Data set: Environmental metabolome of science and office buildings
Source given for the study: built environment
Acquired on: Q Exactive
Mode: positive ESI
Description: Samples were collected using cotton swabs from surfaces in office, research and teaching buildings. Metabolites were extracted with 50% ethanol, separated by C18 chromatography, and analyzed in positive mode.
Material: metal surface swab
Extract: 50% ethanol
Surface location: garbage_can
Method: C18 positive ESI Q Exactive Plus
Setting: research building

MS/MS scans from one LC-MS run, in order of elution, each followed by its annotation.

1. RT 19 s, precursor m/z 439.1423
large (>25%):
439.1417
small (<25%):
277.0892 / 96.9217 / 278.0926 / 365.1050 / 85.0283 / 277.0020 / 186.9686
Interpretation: Likely formula C15H28O13 ([M+Na]+, ion C15H28NaO13+). Class: Glycerolipids.
Annotated peaks: 85.0283 C4H5O2+; 277.0892 C9H18NaO8+; 365.1050 C12H22NaO11+; 439.1417 precursor

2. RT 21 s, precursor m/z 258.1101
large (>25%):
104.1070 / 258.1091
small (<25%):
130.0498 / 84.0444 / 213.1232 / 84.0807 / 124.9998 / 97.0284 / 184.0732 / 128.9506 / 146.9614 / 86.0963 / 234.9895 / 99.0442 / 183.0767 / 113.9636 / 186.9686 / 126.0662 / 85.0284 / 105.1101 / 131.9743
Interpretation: Composition C8H21NO6P+; not identified further.
Annotated peaks: 84.0444 C4H6NO+; 84.0807 C5H10N+; 86.0963 C5H12N+; 97.0284 C5H5O2+; 99.0442 C5H7O2+; 104.1070 C5H14NO+; 124.9998 C2H6O4P+; 130.0498 C5H8NO3+; 184.0732 C5H15NO4P+; 258.1091 precursor

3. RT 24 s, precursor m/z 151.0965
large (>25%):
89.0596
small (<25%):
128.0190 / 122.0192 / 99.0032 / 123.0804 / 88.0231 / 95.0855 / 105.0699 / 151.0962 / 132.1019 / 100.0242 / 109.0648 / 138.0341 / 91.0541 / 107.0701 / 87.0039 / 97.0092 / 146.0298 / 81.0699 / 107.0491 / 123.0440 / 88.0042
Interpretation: Likely formula C6H14O4 ([M+H]+, ion C6H15O4+).
Chance of each structure for C6H14O4 [M+H]+: 0.49 Triethylene glycol, OCCOCCOCCO; 0.51 not listed
Annotated peaks: 89.0596 C4H9O2+; 107.0701 C4H11O3+; 151.0962 precursor

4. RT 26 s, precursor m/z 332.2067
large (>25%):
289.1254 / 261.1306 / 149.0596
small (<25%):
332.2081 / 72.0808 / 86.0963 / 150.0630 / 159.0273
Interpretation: Unknown.

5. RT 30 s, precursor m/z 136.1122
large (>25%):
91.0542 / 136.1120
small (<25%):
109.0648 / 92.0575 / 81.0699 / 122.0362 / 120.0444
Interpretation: Composition C9H14N+; not identified further.
Annotated peaks: 81.0699 C6H9+; 91.0542 C7H7+; 136.1120 precursor

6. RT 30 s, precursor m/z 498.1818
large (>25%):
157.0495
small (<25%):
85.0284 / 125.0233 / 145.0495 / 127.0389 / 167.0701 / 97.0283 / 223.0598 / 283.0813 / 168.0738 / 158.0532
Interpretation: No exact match. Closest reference: Orcinol gentiobioside, Cc1cc(O)cc(OC2OC(COC3OC(CO)C(O)C(O)C3O)C(O)C(O)C2O)c1 ([M+NH4]+ 466.1919), shifted by +31.9898 (+O2). That gives C19H28O14 ([M+NH4]+). Reads as two more oxygens. Treat the relationship as a lead only.
Annotated peaks: 85.0284 C4H5O2+; 97.0283 C5H5O2+; 127.0389 C6H7O3+; 145.0495 C6H9O4+; 157.0495 C7H9O4+; 167.0701 C9H11O3+; 223.0598 C11H11O5+

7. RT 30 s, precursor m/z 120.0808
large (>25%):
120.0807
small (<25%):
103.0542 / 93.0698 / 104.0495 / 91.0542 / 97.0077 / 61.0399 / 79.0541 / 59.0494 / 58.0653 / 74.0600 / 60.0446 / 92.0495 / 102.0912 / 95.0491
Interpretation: Composition C8H10N+; not identified further. May be an in-source fragment.
Annotated peaks: 79.0541 C6H7+; 91.0542 C7H7+; 92.0495 C6H6N+; 93.0698 C7H9+; 103.0542 C8H7+; 104.0495 C7H6N+; 120.0807 precursor

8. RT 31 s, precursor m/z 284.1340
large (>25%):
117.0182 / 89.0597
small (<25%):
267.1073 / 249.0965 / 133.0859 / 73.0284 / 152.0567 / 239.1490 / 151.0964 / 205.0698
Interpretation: Best ion formula, uncertain: C10H22NO8+.
Chance of each structure for C10H18O8 [M+NH4]+: 0.18 bis[2-(2-hydroxyethoxy)ethyl], O=C(OCCOCCO)C(=O)OCCOCCO; 0.82 not listed
Annotated peaks: 73.0284 C3H5O2+; 89.0597 C4H9O2+; 117.0182 C4H5O4+; 133.0859 C6H13O3+; 249.0965 C10H17O7+; 267.1073 C10H19O8+

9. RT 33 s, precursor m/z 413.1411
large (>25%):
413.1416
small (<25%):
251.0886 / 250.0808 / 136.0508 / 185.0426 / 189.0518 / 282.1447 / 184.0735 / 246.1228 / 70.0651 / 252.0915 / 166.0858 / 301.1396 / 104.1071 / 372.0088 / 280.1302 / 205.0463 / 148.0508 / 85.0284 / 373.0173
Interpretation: Likely formula C17H26O10 ([M+Na]+, ion C17H26NaO10+).
Chance of each structure for C17H26O10 [M+Na]+: 0.30 COc1cc(CC(O)CO)cc(OC)c1OC1OC(CO)C(O)C(O)C1O; 0.70 not listed
Annotated peaks: 136.0508 C8H8O2+•; 184.0735 C9H12O4+•; 185.0426 C6H10NaO5+; 189.0518 C9H10NaO3+; 205.0463 C9H10NaO4+; 250.0808 C11H15NaO5+•; 251.0886 C11H16NaO5+; 413.1416 precursor

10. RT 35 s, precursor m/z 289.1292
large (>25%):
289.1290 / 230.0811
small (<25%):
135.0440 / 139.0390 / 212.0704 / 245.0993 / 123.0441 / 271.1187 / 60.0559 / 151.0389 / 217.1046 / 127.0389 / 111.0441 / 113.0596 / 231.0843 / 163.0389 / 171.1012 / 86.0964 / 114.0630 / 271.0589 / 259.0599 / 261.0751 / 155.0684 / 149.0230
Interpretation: Likely formula C14H16N4O3 ([M+H]+, ion C14H17N4O3+).
Annotated peaks: 86.0964 C5H12N+; 111.0441 C6H7O2+; 113.0596 C6H9O2+; 123.0441 C7H7O2+; 127.0389 C6H7O3+; 135.0440 C8H7O2+; 139.0390 C7H7O3+; 151.0389 C8H7O3+; 163.0389 C9H7O3+; 212.0704 C13H10NO2+; 230.0811 C13H12NO3+; 271.1187 C14H15N4O2+; 289.1290 precursor

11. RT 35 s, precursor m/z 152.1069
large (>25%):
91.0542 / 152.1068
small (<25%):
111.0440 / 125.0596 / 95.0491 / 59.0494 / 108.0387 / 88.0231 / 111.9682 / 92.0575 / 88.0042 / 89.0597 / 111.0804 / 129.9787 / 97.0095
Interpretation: Composition C9H14NO+; not identified further.
Annotated peaks: 59.0494 C3H7O+; 91.0542 C7H7+; 95.0491 C6H7O+; 111.0804 C7H11O+; 152.1068 precursor

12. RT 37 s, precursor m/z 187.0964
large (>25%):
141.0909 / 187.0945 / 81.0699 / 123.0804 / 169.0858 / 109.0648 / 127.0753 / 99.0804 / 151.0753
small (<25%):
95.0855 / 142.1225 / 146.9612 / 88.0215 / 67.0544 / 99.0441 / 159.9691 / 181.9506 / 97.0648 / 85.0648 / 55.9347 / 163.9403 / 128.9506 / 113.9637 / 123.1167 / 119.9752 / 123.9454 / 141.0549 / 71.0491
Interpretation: No confident match or formula.

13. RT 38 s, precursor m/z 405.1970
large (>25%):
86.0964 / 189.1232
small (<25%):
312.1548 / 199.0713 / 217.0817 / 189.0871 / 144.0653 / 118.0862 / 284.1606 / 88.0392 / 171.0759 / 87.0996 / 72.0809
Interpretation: Likely formula C16H28N4O8 ([M+H]+, ion C16H29N4O8+).
Chance of each structure for C16H28N4O8 [M+H]+: 0.14 CC(C)CC(NC(=O)C(NC(=O)C(N)CC(=O)O)C(C)O)C(=O)NCC(=O)O (in silico); 0.04 CCC(C)C(NC(=O)C(NC(=O)C(N)CC(=O)O)C(C)O)C(=O)NCC(=O)O (in silico); 0.82 not listed
Annotated peaks: 86.0964 C5H12N+; 88.0392 C3H6NO2+; 118.0862 C5H12NO2+; 144.0653 C6H10NO3+; 171.0759 C7H11N2O3+; 189.0871 C7H13N2O4+; 189.1232 C8H17N2O3+; 199.0713 C8H11N2O4+; 217.0817 C8H13N2O5+; 284.1606 C13H22N3O4+; 312.1548 C14H22N3O5+

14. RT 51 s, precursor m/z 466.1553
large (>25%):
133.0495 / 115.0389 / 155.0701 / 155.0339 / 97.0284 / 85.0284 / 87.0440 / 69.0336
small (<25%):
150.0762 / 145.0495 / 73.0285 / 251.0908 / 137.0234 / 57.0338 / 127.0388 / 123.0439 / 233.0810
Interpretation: Composition C18H28NO13+; not identified further.
Annotated peaks: 57.0338 C3H5O+; 69.0336 C4H5O+; 73.0285 C3H5O2+; 85.0284 C4H5O2+; 87.0440 C4H7O2+; 97.0284 C5H5O2+; 115.0389 C5H7O3+; 123.0439 C7H7O2+; 127.0388 C6H7O3+; 133.0495 C5H9O4+; 137.0234 C7H5O3+; 145.0495 C6H9O4+; 150.0762 C5H12NO4+; 155.0339 C7H7O4+; 155.0701 C8H11O3+; 233.0810 C13H13O4+; 251.0908 C13H15O5+

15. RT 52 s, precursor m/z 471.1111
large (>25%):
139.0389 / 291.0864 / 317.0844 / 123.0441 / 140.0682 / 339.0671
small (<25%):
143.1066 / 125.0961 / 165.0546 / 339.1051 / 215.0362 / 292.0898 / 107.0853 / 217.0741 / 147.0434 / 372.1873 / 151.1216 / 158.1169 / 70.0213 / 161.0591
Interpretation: Likely formula C18H24O13 ([M+Na]+, ion C18H24NaO13+). Another ion of the same compound would help confirm this.
Annotated peaks: 107.0853 C8H11+; 123.0441 C7H7O2+; 125.0961 C8H13O+; 139.0389 C7H7O3+; 143.1066 C8H15O2+; 147.0434 C9H7O2+; 161.0591 C10H9O2+; 165.0546 C9H9O3+; 291.0864 C15H15O6+; 317.0844 C11H18NaO9+; 339.1051 C14H20NaO8+

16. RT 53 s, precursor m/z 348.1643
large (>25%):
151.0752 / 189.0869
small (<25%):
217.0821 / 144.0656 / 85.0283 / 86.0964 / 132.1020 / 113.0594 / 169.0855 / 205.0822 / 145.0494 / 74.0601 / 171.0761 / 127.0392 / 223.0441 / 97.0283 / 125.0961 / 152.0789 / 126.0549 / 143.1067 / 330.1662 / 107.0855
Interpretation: Composition C15H26NO8+; not identified further.
Annotated peaks: 85.0283 C4H5O2+; 97.0283 C5H5O2+; 113.0594 C6H9O2+; 125.0961 C8H13O+; 127.0392 C6H7O3+; 145.0494 C6H9O4+; 151.0752 C9H11O2+; 169.0855 C9H13O3+; 223.0441 C7H11O8+

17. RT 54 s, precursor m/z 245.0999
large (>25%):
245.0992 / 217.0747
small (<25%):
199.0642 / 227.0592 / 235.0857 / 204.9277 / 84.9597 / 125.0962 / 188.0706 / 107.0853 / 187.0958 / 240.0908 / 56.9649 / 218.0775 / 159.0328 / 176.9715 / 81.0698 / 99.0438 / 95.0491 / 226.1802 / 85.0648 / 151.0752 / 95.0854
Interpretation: Unassigned.

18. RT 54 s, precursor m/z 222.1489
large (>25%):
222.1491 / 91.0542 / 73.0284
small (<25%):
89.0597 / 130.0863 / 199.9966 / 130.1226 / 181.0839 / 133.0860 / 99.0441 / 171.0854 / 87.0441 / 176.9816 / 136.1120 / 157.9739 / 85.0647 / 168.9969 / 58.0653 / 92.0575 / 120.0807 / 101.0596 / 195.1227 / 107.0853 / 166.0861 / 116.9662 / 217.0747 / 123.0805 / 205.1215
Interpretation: Composition C13H20NO2+; not identified further.
Annotated peaks: 58.0653 C3H8N+; 73.0284 C3H5O2+; 85.0647 C5H9O+; 87.0441 C4H7O2+; 91.0542 C7H7+; 99.0441 C5H7O2+; 101.0596 C5H9O2+; 107.0853 C8H11+; 120.0807 C8H10N+; 130.0863 C6H12NO2+; 130.1226 C7H16NO+; 136.1120 C9H14N+; 166.0861 C9H12NO2+; 222.1491 precursor

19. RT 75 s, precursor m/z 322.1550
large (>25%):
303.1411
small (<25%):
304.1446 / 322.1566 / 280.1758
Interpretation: Unknown.

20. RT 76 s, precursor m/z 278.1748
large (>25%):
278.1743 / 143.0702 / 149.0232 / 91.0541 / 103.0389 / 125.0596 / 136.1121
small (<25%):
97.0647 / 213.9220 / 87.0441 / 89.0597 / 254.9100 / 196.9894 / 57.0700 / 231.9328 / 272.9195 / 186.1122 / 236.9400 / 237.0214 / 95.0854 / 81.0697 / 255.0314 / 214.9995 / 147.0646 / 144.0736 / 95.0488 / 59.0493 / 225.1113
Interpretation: Composition C16H24NO3+; not identified further.
Chance of each structure for C16H24NO3 [M]+: 0.14 C[N+](C)(CCCC(=O)CCC(=O)O)Cc1ccccc1 (in silico); 0.86 not listed
Annotated peaks: 57.0700 C4H9+; 81.0697 C6H9+; 87.0441 C4H7O2+; 91.0541 C7H7+; 95.0854 C7H11+; 97.0647 C6H9O+; 103.0389 C4H7O3+; 125.0596 C7H9O2+; 136.1121 C9H14N+; 143.0702 C7H11O3+; 149.0232 C8H5O3+; 186.1122 C9H16NO3+; 278.1743 precursor

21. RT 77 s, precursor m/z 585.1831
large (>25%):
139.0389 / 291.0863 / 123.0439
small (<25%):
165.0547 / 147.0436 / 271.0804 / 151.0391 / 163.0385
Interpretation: Composition C26H33O15+; not identified further. Class: Flavonoids.
Annotated peaks: 123.0439 C7H7O2+; 139.0389 C7H7O3+; 147.0436 C9H7O2+; 165.0547 C9H9O3+; 271.0804 C12H15O7+; 291.0863 C15H15O6+

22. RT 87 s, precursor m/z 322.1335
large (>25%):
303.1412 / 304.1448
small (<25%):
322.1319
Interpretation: No annotation.
